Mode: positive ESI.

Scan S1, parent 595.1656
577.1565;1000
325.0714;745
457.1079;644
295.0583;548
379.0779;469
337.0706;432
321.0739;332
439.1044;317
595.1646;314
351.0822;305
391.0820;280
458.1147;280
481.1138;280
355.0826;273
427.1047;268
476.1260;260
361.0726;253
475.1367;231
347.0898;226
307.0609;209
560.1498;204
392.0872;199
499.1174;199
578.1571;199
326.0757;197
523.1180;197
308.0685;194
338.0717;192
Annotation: Tentative: Vicenin 2 (C27H30O15, [M+H]+), O=c1cc(-c2ccc(O)cc2)oc2c(C3OC(CO)C(O)C(O)C3O)c(O)c(C3OC(CO)C(O)C(O)C3O)c(O)c12, or a close isomer. Elutes at 110 s.
Assigned peaks: m/z 295.0583 C17H11O5+ | m/z 307.0609 C18H11O5+ | m/z 321.0739 C19H13O5+ | m/z 325.0714 C18H13O6+ | m/z 337.0706 C19H13O6+ | m/z 355.0826 C19H15O7+ | m/z 361.0726 C14H17O11+ | m/z 439.1044 C16H23O14+ | m/z 457.1079 C23H21O10+ | m/z 523.1180 C27H23O11+ | m/z 577.1565 C27H29O14+ | m/z 595.1646 C27H31O15+ (precursor)

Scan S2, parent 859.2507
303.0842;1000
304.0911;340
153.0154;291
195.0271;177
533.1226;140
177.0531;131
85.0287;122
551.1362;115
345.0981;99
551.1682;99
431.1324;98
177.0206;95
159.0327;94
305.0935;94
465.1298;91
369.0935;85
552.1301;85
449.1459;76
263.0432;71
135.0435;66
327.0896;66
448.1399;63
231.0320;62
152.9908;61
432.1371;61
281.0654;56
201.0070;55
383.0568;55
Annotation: Likely formula C37H46O23 ([M+H]+, ion C37H47O23+). Elutes at 147 s.
Chance of each structure for C37H46O23 [M+H]+: 12% COc1cc(C2CC(=O)c3c(O)cc(OC4OC(COC(=O)CC(=O)O)C(O)C(O)C4OC4OC(C)C(O)C(O)C4OC4OC(CO)C(O)C(O)C4O)cc3O2)ccc1O (in silico) | 4% COc1ccc(C2CC(=O)c3c(O)cc(OC4OC(COC5OC(C)C(O)C(O)C5O)C(O)C(O)C4OC4OC(COC(=O)CC(=O)O)C(O)C(O)C4O)cc3O2)cc1O (in silico) | 84% other
Assigned peaks: m/z 85.0287 C4H5O2+ | m/z 135.0435 C8H7O2+ | m/z 177.0531 C10H9O3+ | m/z 195.0271 C9H7O5+ | m/z 281.0654 C13H13O7+ | m/z 303.0842 C16H15O6+ | m/z 327.0896 C11H19O11+ | m/z 345.0981 C18H17O7+ | m/z 369.0935 C20H17O7+ | m/z 431.1324 C22H23O9+ | m/z 533.1226 C14H29O21+ | m/z 551.1362 C25H27O14+

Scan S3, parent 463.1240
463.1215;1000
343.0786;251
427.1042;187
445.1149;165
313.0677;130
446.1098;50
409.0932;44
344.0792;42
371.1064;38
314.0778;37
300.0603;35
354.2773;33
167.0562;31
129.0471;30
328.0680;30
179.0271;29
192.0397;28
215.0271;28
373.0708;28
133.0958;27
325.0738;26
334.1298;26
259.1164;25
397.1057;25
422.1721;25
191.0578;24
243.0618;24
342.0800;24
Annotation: Ion formula C22H23O11+; adduct and structure open. Elutes at 150 s.
Assigned peaks: m/z 313.0677 C17H13O6+ | m/z 325.0738 C11H17O11+ | m/z 343.0786 C18H15O7+ | m/z 373.0708 C22H13O6+ | m/z 409.0932 C22H17O8+ | m/z 427.1042 C22H19O9+ | m/z 445.1149 C22H21O10+ | m/z 463.1215 C22H23O11+ (precursor)

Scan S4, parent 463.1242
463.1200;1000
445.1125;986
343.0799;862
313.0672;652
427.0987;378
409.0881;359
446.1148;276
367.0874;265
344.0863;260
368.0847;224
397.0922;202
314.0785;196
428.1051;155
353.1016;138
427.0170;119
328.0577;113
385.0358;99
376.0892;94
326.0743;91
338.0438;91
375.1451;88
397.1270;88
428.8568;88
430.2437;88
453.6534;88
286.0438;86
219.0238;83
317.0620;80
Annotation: Ion formula C22H23O11+; adduct and structure open. Likely class: Flavonoids. Elutes at 152 s.
Assigned peaks: m/z 313.0672 C17H13O6+ | m/z 317.0620 C16H13O7+ | m/z 343.0799 C18H15O7+ | m/z 353.1016 C20H17O6+ | m/z 375.1451 C20H23O7+ | m/z 397.0922 C21H17O8+ | m/z 409.0881 C22H17O8+ | m/z 427.0987 C22H19O9+ | m/z 445.1125 C22H21O10+ | m/z 463.1200 C22H23O11+ (precursor)

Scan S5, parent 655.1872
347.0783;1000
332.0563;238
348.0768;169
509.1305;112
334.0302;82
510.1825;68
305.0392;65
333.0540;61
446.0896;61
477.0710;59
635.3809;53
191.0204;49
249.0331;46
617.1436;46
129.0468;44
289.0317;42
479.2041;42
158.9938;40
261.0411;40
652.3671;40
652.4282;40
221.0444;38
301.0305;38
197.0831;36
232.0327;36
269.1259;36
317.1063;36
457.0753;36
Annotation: Ion formula C29H35O17+; adduct and structure open. Elutes at 159 s.
Assigned peaks: m/z 289.0317 C14H9O7+ | m/z 347.0783 C10H19O13+ | m/z 509.1305 C23H25O13+

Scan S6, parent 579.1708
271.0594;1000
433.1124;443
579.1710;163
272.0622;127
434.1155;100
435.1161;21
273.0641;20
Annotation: Ion formula C27H31O14+; adduct and structure open. Elutes at 160 s.
Assigned peaks: m/z 271.0594 C15H11O5+ | m/z 433.1124 C21H21O10+ | m/z 579.1710 C27H31O14+ (precursor)

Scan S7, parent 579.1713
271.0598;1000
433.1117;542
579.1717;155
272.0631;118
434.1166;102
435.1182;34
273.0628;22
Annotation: Ion formula C27H31O14+; adduct and structure open. Elutes at 161 s.
Assigned peaks: m/z 271.0598 C15H11O5+ | m/z 433.1117 C21H21O10+ | m/z 579.1717 C27H31O14+ (precursor)

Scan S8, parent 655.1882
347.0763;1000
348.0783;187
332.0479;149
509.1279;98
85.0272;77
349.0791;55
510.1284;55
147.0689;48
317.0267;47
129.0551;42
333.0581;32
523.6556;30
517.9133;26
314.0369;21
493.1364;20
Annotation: Ion formula C29H35O17+; adduct and structure open. Elutes at 163 s.
Assigned peaks: m/z 85.0272 C4H5O2+ | m/z 129.0551 C6H9O3+ | m/z 317.0267 C15H9O8+ | m/z 347.0763 C17H15O8+ | m/z 509.1279 C23H25O13+

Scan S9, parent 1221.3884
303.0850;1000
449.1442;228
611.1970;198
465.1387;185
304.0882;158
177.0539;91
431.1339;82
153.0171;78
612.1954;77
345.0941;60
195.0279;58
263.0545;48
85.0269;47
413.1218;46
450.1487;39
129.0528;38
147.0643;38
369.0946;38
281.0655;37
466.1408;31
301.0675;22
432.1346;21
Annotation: Ion formula C56H69O30+; adduct and structure open. Elutes at 166 s.
Chance of each structure for C28H34O15 [2M+H]+: 30% Hesperidin, COc1ccc(C2CC(=O)c3c(O)cc(OC4OC(COC5OC(C)C(O)C(O)C5O)C(O)C(O)C4O)cc3O2)cc1O | 15% Neohesperidin, COc1ccc(C2CC(=O)c3c(O)cc(OC4OC(CO)C(O)C(O)C4OC4OC(C)C(O)C(O)C4O)cc3O2)cc1O | 4% Clematin, COc1cc(C2CC(=O)c3c(O)cc(OC4OC(COC5OC(C)C(O)C(O)C5O)C(O)C(O)C4O)cc3O2)ccc1O | 51% other
Assigned peaks: m/z 85.0269 C4H5O2+ | m/z 153.0171 C7H5O4+ | m/z 177.0539 C10H9O3+ | m/z 195.0279 C9H7O5+ | m/z 263.0545 C13H11O6+ | m/z 303.0850 C16H15O6+ | m/z 345.0941 C18H17O7+ | m/z 413.1218 C22H21O8+ | m/z 431.1339 C22H23O9+ | m/z 449.1442 C22H25O10+ | m/z 465.1387 C22H25O11+

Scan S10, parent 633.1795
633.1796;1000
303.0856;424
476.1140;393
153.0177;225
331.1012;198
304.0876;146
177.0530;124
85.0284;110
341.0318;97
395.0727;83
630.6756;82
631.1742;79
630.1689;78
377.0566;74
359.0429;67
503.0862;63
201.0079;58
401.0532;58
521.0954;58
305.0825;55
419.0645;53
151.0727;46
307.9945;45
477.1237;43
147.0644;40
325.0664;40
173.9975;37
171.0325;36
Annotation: Hesperidin, COc1ccc(C2CC(=O)c3c(O)cc(OC4OC(COC5OC(C)C(O)C(O)C5O)C(O)C(O)C4O)cc3O2)cc1O or a close isomer (C28H34O15, [M+Na]+). Likely class: Flavonoids. Elutes at 167 s.
Chance of each structure for C28H34O15 [M+Na]+: 36% Hesperidin, COc1ccc(C2CC(=O)c3c(O)cc(OC4OC(COC5OC(C)C(O)C(O)C5O)C(O)C(O)C4O)cc3O2)cc1O | 11% Clematin, COc1cc(C2CC(=O)c3c(O)cc(OC4OC(COC5OC(C)C(O)C(O)C5O)C(O)C(O)C4O)cc3O2)ccc1O | 7% Neohesperidin, COc1ccc(C2CC(=O)c3c(O)cc(OC4OC(CO)C(O)C(O)C4OC4OC(C)C(O)C(O)C4O)cc3O2)cc1O | 5% COc1cc(C2CC(=O)c3c(O)cc(OC4OC(CO)C(O)C(O)C4OC4OC(C)C(O)C(O)C4O)cc3O2)ccc1O | 3% COc1ccc(C2CC(=O)c3c(O)cc(OC4OC(C(O)C5OC(C)C(O)C(O)C5O)C(O)C(O)C4O)cc3O2)cc1O | 38% other
Assigned peaks: m/z 85.0284 C4H5O2+ | m/z 147.0644 C6H11O4+ | m/z 151.0727 C7H12NaO2+ | m/z 153.0177 C7H5O4+ | m/z 377.0566 C10H17O15+ | m/z 395.0727 C19H16NaO8+ | m/z 521.0954 C23H21O14+

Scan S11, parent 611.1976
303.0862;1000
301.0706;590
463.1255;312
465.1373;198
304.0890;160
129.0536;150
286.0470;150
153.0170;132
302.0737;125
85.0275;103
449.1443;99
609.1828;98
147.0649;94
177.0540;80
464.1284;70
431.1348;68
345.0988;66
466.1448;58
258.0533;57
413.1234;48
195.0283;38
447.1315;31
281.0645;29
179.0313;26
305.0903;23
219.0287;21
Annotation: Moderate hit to Hesperidin, COc1ccc(C2CC(=O)c3c(O)cc(OC4OC(COC5OC(C)C(O)C(O)C5O)C(O)C(O)C4O)cc3O2)cc1O; C28H34O15 as [M+H]+. The formula is firmer than the structure. Alternative with the same formula: Neohesperidin (COc1ccc(C2CC(=O)c3c(O)cc(OC4OC(CO)C(O)C(O)C4OC4OC(C)C(O)C(O)C4O)cc3O2)cc1O). Elutes at 168 s.
Assigned peaks: m/z 85.0275 C4H5O2+ | m/z 129.0536 C6H9O3+ | m/z 153.0170 C7H5O4+ | m/z 177.0540 C10H9O3+ | m/z 195.0283 C9H7O5+ | m/z 219.0287 C11H7O5+ | m/z 281.0645 C13H13O7+ | m/z 301.0706 C16H13O6+ | m/z 303.0862 C16H15O6+ | m/z 413.1234 C22H21O8+ | m/z 431.1348 C22H23O9+ | m/z 449.1443 C22H25O10+

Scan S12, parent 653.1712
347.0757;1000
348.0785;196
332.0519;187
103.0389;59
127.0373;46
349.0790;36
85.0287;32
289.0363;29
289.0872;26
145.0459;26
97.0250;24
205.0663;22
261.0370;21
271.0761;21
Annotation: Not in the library, but it fragments like Spinacetin 3-gentiobioside (COc1cc(-c2oc3cc(O)c(OC)c(O)c3c(=O)c2OC2OC(COC3OC(CO)C(O)C(O)C3O)C(O)C(O)C2O)ccc1O) offset by -18.0106 = -H2O. 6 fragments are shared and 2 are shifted. Ion formula C29H33O17+. The link is tentative. Elutes at 176 s.
Assigned peaks: m/z 85.0287 C4H5O2+ | m/z 127.0373 C6H7O3+ | m/z 261.0370 C13H9O6+ | m/z 347.0757 C17H15O8+

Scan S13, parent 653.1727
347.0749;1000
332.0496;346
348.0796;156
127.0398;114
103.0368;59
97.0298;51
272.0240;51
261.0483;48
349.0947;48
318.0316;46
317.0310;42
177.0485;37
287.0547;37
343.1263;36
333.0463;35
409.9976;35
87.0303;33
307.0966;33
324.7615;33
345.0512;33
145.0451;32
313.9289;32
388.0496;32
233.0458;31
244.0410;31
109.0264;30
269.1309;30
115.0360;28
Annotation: Ion formula C29H33O17+; adduct and structure open. Elutes at 181 s.
Assigned peaks: m/z 127.0398 C6H7O3+ | m/z 317.0310 C15H9O8+ | m/z 347.0749 C17H15O8+ | m/z 349.0947 C10H21O13+

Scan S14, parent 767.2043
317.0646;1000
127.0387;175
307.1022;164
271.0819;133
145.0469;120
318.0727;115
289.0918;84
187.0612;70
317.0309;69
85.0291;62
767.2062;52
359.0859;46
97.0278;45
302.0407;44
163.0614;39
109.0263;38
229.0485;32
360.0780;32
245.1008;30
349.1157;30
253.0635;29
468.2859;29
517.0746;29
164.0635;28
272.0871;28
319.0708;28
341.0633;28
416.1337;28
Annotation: Ion formula C34H39O20+; adduct and structure open. Elutes at 197 s.
Assigned peaks: m/z 85.0291 C4H5O2+ | m/z 97.0278 C5H5O2+ | m/z 127.0387 C6H7O3+ | m/z 271.0819 C12H15O7+ | m/z 289.0918 C12H17O8+ | m/z 307.1022 C12H19O9+ | m/z 317.0309 C15H9O8+ | m/z 317.0646 C16H13O7+ | m/z 767.2062 C34H39O20+ (precursor)

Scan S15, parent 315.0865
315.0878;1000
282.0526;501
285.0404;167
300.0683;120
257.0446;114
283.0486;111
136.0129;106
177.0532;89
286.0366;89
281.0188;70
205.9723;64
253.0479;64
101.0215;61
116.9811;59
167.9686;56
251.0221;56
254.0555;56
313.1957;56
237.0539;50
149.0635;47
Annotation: Ion formula C17H15O6+; adduct and structure open. Elutes at 201 s.
Assigned peaks: m/z 116.9811 C3HO5+ | m/z 177.0532 C10H9O3+ | m/z 237.0539 C15H9O3+ | m/z 253.0479 C15H9O4+ | m/z 257.0446 C14H9O5+ | m/z 285.0404 C15H9O6+ | m/z 315.0878 C17H15O6+ (precursor)

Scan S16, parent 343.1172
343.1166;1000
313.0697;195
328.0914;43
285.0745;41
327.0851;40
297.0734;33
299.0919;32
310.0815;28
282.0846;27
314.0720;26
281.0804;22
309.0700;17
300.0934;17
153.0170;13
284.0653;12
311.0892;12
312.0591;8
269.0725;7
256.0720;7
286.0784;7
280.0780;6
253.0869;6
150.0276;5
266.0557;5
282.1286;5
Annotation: Tentative: Scutellarein tetramethyl ether (C19H18O6, [M+H]+), COc1ccc(-c2cc(=O)c3c(OC)c(OC)c(OC)cc3o2)cc1, or a close isomer. Elutes at 316 s.
Assigned peaks: m/z 153.0170 C7H5O4+ | m/z 253.0869 C16H13O3+ | m/z 281.0804 C17H13O4+ | m/z 285.0745 C16H13O5+ | m/z 297.0734 C17H13O5+ | m/z 299.0919 C17H15O5+ | m/z 311.0892 C18H15O5+ | m/z 313.0697 C17H13O6+ | m/z 327.0851 C18H15O6+ | m/z 343.1166 C19H19O6+ (precursor)

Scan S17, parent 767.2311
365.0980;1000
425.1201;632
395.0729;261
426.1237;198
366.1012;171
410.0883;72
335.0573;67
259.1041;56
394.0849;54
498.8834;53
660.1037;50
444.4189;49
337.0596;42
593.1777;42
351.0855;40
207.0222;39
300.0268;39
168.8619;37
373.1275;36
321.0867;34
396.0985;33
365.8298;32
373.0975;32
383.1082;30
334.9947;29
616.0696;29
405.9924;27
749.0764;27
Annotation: Ion formula C40H40NaO14+; adduct and structure open. Elutes at 317 s.
Chance of each structure for C20H20O7 [2M+Na]+: 17% Tangeritin, COc1ccc(-c2cc(=O)c3c(OC)c(OC)c(OC)c(OC)c3o2)cc1 | 83% other

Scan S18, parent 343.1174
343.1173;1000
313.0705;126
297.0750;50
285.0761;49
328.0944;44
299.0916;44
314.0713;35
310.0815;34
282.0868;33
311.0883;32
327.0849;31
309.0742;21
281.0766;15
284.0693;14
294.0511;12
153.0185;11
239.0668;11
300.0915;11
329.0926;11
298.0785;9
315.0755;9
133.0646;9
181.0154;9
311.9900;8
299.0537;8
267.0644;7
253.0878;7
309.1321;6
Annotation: Tentative: Scutellarein tetramethyl ether (C19H18O6, [M+H]+), COc1ccc(-c2cc(=O)c3c(OC)c(OC)c(OC)cc3o2)cc1, or a close isomer. Elutes at 320 s.
Assigned peaks: m/z 133.0646 C9H9O+ | m/z 153.0185 C7H5O4+ | m/z 267.0644 C16H11O4+ | m/z 285.0761 C16H13O5+ | m/z 297.0750 C17H13O5+ | m/z 299.0916 C17H15O5+ | m/z 309.0742 C18H13O5+ | m/z 311.0883 C18H15O5+ | m/z 313.0705 C17H13O6+ | m/z 327.0849 C18H15O6+ | m/z 343.1173 C19H19O6+ (precursor)

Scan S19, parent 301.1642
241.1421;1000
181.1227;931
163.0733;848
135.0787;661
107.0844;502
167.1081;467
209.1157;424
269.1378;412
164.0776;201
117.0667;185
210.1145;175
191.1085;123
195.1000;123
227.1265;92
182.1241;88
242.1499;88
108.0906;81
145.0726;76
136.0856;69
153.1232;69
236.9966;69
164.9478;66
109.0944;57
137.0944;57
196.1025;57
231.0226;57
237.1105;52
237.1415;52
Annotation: Likely formula C15H24O6 ([M+H]+, ion C15H25O6+). Elutes at 340 s.
Assigned peaks: m/z 107.0844 C8H11+ | m/z 135.0787 C9H11O+ | m/z 137.0944 C9H13O+ | m/z 181.1227 C11H17O2+ | m/z 195.1000 C11H15O3+ | m/z 209.1157 C12H17O3+ | m/z 227.1265 C12H19O4+ | m/z 237.1105 C13H17O4+ | m/z 241.1421 C13H21O4+ | m/z 269.1378 C14H21O5+

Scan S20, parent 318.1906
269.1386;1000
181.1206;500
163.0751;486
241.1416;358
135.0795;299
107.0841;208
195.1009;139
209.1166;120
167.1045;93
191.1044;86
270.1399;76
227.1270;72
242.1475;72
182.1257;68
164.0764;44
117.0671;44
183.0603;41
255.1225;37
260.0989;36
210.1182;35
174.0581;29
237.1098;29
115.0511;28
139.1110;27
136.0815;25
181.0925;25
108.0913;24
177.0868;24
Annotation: Likely formula C15H24O6 ([M+NH4]+, ion C15H28NO6+). Elutes at 341 s.
Assigned peaks: m/z 107.0841 C8H11+ | m/z 135.0795 C9H11O+ | m/z 163.0751 C10H11O2+ | m/z 181.1206 C11H17O2+ | m/z 209.1166 C12H17O3+ | m/z 227.1270 C12H19O4+ | m/z 241.1416 C13H21O4+ | m/z 269.1386 C14H21O5+

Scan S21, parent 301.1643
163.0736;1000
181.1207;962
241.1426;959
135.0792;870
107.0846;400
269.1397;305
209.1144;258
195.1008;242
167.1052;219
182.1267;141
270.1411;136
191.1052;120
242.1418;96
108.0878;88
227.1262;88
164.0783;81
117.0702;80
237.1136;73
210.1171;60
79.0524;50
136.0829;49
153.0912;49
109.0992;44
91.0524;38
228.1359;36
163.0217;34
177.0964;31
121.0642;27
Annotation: Likely formula C15H24O6 ([M+H]+, ion C15H25O6+). Elutes at 342 s.
Assigned peaks: m/z 107.0846 C8H11+ | m/z 117.0702 C9H9+ | m/z 135.0792 C9H11O+ | m/z 153.0912 C9H13O2+ | m/z 163.0736 C10H11O2+ | m/z 167.1052 C10H15O2+ | m/z 181.1207 C11H17O2+ | m/z 191.1052 C12H15O2+ | m/z 195.1008 C11H15O3+ | m/z 227.1262 C12H19O4+ | m/z 241.1426 C13H21O4+ | m/z 269.1397 C14H21O5+

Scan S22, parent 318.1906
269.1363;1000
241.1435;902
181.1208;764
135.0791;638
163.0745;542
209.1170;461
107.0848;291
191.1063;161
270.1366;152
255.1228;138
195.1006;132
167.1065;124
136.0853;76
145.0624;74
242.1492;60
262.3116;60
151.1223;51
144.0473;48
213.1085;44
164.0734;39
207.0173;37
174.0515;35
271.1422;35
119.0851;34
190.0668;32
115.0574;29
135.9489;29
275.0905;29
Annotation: Likely formula C15H24O6 ([M+NH4]+, ion C15H28NO6+). Elutes at 342 s.
Assigned peaks: m/z 107.0848 C8H11+ | m/z 135.0791 C9H11O+ | m/z 163.0745 C10H11O2+ | m/z 167.1065 C10H15O2+ | m/z 181.1208 C11H17O2+ | m/z 191.1063 C12H15O2+ | m/z 209.1170 C12H17O3+ | m/z 241.1435 C13H21O4+ | m/z 255.1228 C13H19O5+ | m/z 269.1363 C14H21O5+

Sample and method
Organism: Citrus sinensis
Mass spectrometer: maXis 4G
Preparation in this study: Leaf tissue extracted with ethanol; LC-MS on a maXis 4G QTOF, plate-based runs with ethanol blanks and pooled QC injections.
Material: leaf
Extract: ethanol
Strain: Valencia orange
Dataset: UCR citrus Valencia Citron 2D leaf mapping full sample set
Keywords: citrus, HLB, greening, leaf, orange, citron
